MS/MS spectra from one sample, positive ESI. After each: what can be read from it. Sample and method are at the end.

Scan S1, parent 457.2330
69.0701: 3.8 [C5H9+] | 79.9392: 3.6 | 81.0704: 7.5 [C6H9+] | 83.9835: 3.9 | 85.0288: 4.8 [C4H5O2+] | 93.0695: 4.0 [C7H9+] |
95.0860: 4.5 [C7H11+] | 135.1172: 4.0 [C10H15+] | 146.9818: 53.6 [C2H5NaO4P+] | 207.7567: 3.7 | 277.2033: 3.9 | 311.2571: 22.2 [C17H36NaO3+] |
327.8545: 3.6 | 415.2821: 20.1 | 457.2328: 100.0 [C21H39NaO7P+ (precursor)]
What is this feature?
Composition C21H39NaO7P+; not identified further. Another ion of the same compound would help confirm this. Confidence 0.96. Observed at 5.8 min.

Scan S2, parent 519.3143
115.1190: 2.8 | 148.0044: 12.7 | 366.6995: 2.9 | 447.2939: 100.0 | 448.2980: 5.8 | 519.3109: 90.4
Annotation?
No confident match or formula. Observed at 4.6 min.

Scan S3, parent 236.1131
50.9789: 3.3 | 57.0340: 6.9 [C3H5O+] | 57.0705: 4.9 [C4H9+] | 70.0655: 26.5 | 72.0812: 7.6 | 84.0811: 10.5 |
86.0966: 46.2 | 103.8760: 3.9 | 120.0811: 18.7 | 129.1022: 6.7 | 130.0870: 4.3 | 147.1131: 16.0 |
159.0653: 100.0 [C7H11O4+] | 179.1066: 4.8 | 213.0112: 6.8 | 213.9226: 6.1
Which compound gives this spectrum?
Composition C9H18NO6+; not identified further. Confidence 0.95. Observed at 1.1 min.

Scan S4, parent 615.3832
70.0655: 27.4 [C4H8N+] | 72.0812: 100.0 [C4H10N+] | 84.0811: 36.3 [C5H10N+] | 110.0717: 10.3 [C5H8N3+] | 129.1027: 63.7 [C6H13N2O+] | 130.0866: 35.4 [C6H12NO2+] |
147.1134: 43.4 [C6H15N2O2+] | 169.0980: 10.6 [C8H13N2O2+] | 186.1241: 22.1 [C8H16N3O2+] | 197.0928: 10.0 [C9H13N2O3+] | 211.0376: 6.3 | 214.1190: 84.9 [C9H16N3O3+] |
228.1692: 6.1 | 240.1374: 6.8 | 256.1670: 6.1 | 271.1396: 11.2 | 303.2039: 12.2 | 353.1832: 8.6 [C16H25N4O5+] |
370.2077: 10.6 | 402.2724: 10.8 [C18H36N5O5+] | 528.1266: 5.7 | 615.3820: 31.2 [C27H51N8O8+ (precursor)]
Annotation?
Ion C27H51N8O8+, likely [M+H]+ of C27H50N8O8; structure open. Confidence 0.96. Observed at 0.7 min.
Chance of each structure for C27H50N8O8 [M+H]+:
CC(C)C(N)C(=O)NC(CC(N)=O)C(=O)NC(C(=O)NCC(=O)NC(C(=O)NC(CCCCN)C(=O)O)C(C)C)C(C)C (in silico) (11%)
none of these (89%)

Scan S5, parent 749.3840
70.0655: 56.6 [C4H8N+] | 72.0812: 8.3 [C4H10N+] | 84.0811: 22.4 [C5H10N+] | 101.0713: 4.6 [C4H9N2O+] | 101.1074: 5.7 [C5H13N2+] | 129.1026: 30.7 [C6H13N2O+] |
130.0862: 15.1 [C6H12NO2+] | 136.0759: 61.1 [C8H10NO+] | 147.1132: 33.2 [C6H15N2O2+] | 155.1185: 4.7 [C8H15N2O+] | 182.1293: 24.3 [C9H16N3O+] | 183.1134: 38.8 [C9H15N2O2+] |
200.1393: 40.4 [C9H18N3O2+] | 210.1244: 8.5 [C10H16N3O2+] | 226.1555: 16.6 [C11H20N3O2+] | 227.1383: 4.6 | 228.1356: 7.1 | 244.1662: 100.0 [C11H22N3O3+] |
279.0989: 5.6 | 488.2143: 5.7 | 506.2250: 5.0 [C23H32N5O8+] | 520.3257: 4.6
What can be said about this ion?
Ion C34H53N8O11+, likely [M+H]+ of C34H52N8O11; structure open. Likely class: Polypeptides. Confidence 0.97. Observed at 0.5 min.

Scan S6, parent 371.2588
81.0701: 16.6 [C6H9+] | 93.0702: 12.2 [C7H9+] | 95.0856: 18.3 [C7H11+] | 105.0701: 11.5 [C8H9+] | 119.0857: 4.9 [C9H11+] | 131.0859: 4.7 [C10H11+] |
143.0856: 4.8 [C11H11+] | 145.1013: 14.5 [C11H13+] | 147.1166: 12.6 [C11H15+] | 157.1015: 20.2 [C12H13+] | 159.1172: 16.8 [C12H15+] | 173.1336: 5.6 |
185.1328: 6.2 [C14H17+] | 197.1330: 5.6 [C15H17+] | 199.1487: 11.6 [C15H19+] | 211.1488: 5.9 [C16H19+] | 245.1525: 5.0 | 297.1879: 4.6 |
317.2273: 6.1 [C24H29+] | 335.2375: 18.1 [C24H31O+] | 353.2486: 100.0 [C24H33O2+] | 371.2581: 64.9 [C24H35O3+ (precursor)]
What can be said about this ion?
Level 3: related to the [M+H-H2O]+ ion of Hyodeoxycholic acid, CC(CCC(=O)O)C1CCC2C3CC(O)C4CC(O)CCC4(C)C3CCC12C, with -H4 (-4.0313 Da). That gives C24H35O3+. Treat the relationship as a lead only. Observed at 3.9 min.

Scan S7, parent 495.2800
70.0655: 9.4 [C4H8N+] | 72.0811: 5.3 [C4H10N+] | 84.0444: 2.1 | 86.0966: 100.0 [C5H12N+] | 87.0999: 2.2 | 102.0549: 2.1 |
110.0715: 2.4 | 120.0809: 2.6 | 126.0220: 16.8 | 129.1021: 2.5 | 136.0759: 2.6 | 173.1289: 14.7 [C8H17N2O2+] |
182.0808: 5.4 [C9H12NO3+] | 183.1143: 3.1 | 184.0743: 2.7 | 199.1801: 2.4 | 201.1237: 8.0 [C9H17N2O3+] | 295.1658: 10.9 [C15H23N2O4+] |
296.1976: 6.1 [C15H26N3O3+]
Which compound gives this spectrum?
Ion C24H39N4O7+, likely [M+H]+ of C24H38N4O7; structure open. Likely class: Polypeptides. Confidence 0.94. Observed at 3.9 min.
Chance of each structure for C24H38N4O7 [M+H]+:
CCC(C)C(NC(=O)C(N)CO)C(=O)NC(C(=O)NC(Cc1ccc(O)cc1)C(=O)O)C(C)CC (in silico) (6%)
CCC(C)C(NC(=O)C(N)CO)C(=O)NC(CC(C)C)C(=O)NC(Cc1ccc(O)cc1)C(=O)O (in silico) (4%)
none of these (90%)

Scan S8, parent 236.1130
57.0341: 4.7 [C3H5O+] | 57.0704: 4.8 [C4H9+] | 62.0838: 3.6 | 72.0811: 9.8 | 84.0811: 5.6 | 86.0967: 26.2 |
93.9791: 4.7 | 130.0861: 5.8 | 147.1134: 8.3 | 154.0181: 5.0 | 159.0654: 100.0 [C7H11O4+] | 213.9233: 9.8
Which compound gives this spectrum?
Composition C9H18NO6+; not identified further. Confidence 1.00. Observed at 1.6 min.

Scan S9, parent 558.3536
57.0342: 2.7 | 59.0497: 23.8 [C3H7O+] | 67.0546: 2.9 | 86.0966: 19.3 [C5H12N+] | 104.1071: 100.0 [C5H14NO+] | 117.0913: 3.3 |
146.9820: 15.2 [C2H5NaO4P+] | 182.9049: 2.4 | 280.0487: 3.0 | 468.8253: 2.7 | 499.2810: 35.2 [C24H45NaO7P+] | 508.0202: 2.4 |
513.7689: 3.2 | 549.0936: 2.6 | 558.3569: 5.0 [C27H54NNaO7P+ (precursor)]
Identity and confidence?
Ion C27H54NNaO7P+, likely [M+Na]+ of C27H54NO7P; structure open. Confidence 0.96. Observed at 6.7 min.

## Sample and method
Species: Mus musculus
Acquired on: Q Exactive
Preparation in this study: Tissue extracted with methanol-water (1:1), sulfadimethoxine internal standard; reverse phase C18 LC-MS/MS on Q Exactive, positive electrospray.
Extract: methanol-water (1:1)
Method: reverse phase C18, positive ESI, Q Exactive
Material: colon
Study: ABX 3D Mouse Plates 1-16
